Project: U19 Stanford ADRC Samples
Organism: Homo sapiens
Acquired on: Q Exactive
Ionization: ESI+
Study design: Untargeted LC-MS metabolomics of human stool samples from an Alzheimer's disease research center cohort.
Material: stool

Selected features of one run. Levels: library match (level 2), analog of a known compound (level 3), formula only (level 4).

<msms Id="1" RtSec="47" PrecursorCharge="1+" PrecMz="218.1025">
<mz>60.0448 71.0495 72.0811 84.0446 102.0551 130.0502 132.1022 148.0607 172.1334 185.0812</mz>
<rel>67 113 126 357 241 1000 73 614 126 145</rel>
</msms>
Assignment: Likely formula C9H15NO5 ([M+H]+, ion C9H16NO5+). Likely class: Carboxylic acids and derivatives. Estimated probability 0.94.
Peak assignments: 148.0607 = C5H10NO4+ (loss of C4H6O); 132.1022 = C6H14NO2+ (loss of C3H2O3); 130.0502 = C5H8NO3+ (loss of C4H8O2); 102.0551 = C4H8NO2+; 84.0446 = C4H6NO+; 72.0811 = C4H10N+; 71.0495 = C4H7O+; 60.0448 = C2H6NO+
Possible structures for C9H15NO5 [M+H]+ (probability): 42% 2-(butanoylamino)pentanedioic acid, CCCC(=O)NC(CCC(=O)O)C(=O)O; 58% other

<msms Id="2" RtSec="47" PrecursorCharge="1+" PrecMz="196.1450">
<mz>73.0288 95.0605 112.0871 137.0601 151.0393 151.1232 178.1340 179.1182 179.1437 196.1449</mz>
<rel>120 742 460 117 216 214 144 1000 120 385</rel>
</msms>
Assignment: Likely formula C10H17N3O ([M+H]+, ion C10H18N3O+). Likely class: Fatty Acyls. Estimated probability 0.92.
Peak assignments: 196.1449 = C10H18N3O+ (precursor); 179.1182 = C10H15N2O+ (loss of NH3); 178.1340 = C10H16N3+ (loss of H2O); 151.1232 = C9H15N2+ (loss of CH3NO); 112.0871 = C5H10N3+ (loss of C5H8O); 95.0605 = C5H7N2+

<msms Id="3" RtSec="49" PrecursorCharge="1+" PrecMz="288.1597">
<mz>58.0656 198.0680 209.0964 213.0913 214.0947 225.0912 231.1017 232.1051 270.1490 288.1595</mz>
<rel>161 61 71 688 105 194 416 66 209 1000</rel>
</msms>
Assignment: Putatively galanthamine (C17H21NO3, [M+H]+): COc1ccc2c3c1OC1CC(O)C=CC31CCN(C)C2. Compound class: Alkaloids and derivatives > Amaryllidaceae alkaloids.
Peak assignments: 288.1595 = C17H22NO3+ (precursor); 270.1490 = C17H20NO2+ (loss of H2O); 231.1017 = C14H15O3+ (loss of C3H7N); 225.0912 = C15H13O2+ (loss of C2H9NO); 213.0913 = C14H13O2+ (loss of C3H9NO); 209.0964 = C15H13O+ (loss of C2H9NO2); 58.0656 = C3H8N+

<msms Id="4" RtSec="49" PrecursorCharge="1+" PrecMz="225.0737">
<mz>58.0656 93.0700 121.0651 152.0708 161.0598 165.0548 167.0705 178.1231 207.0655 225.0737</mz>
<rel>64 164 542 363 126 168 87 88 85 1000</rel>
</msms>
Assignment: The ion is C9H14NaO5+. This ion alone may not settle the call. Estimated probability 0.96.
Peak assignments: 225.0737 = C9H14NaO5+ (precursor); 167.0705 = C9H11O3+ (loss of H3NaO2); 165.0548 = C9H9O3+ (loss of H5NaO2); 121.0651 = C8H9O+; 93.0700 = C7H9+

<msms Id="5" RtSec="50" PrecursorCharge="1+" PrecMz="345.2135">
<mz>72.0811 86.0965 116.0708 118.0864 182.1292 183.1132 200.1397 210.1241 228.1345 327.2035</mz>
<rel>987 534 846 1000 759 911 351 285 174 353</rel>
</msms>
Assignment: Likely formula C15H28N4O5 ([M+H]+, ion C15H29N4O5+). Estimated probability 0.98.
Peak assignments: 327.2035 = C15H27N4O4+ (loss of H2O); 228.1345 = C10H18N3O3+; 210.1241 = C10H16N3O2+; 200.1397 = C9H18N3O2+; 183.1132 = C9H15N2O2+; 182.1292 = C9H16N3O+; 118.0864 = C5H12NO2+; 116.0708 = C5H10NO2+; 86.0965 = C5H12N+; 72.0811 = C4H10N+
Possible structures for C15H28N4O5 [M+H]+ (probability): 24% Gln-Val-Val, CC(C)C(NC(=O)C(NC(=O)C(N)CCC(N)=O)C(C)C)C(=O)O; 76% other
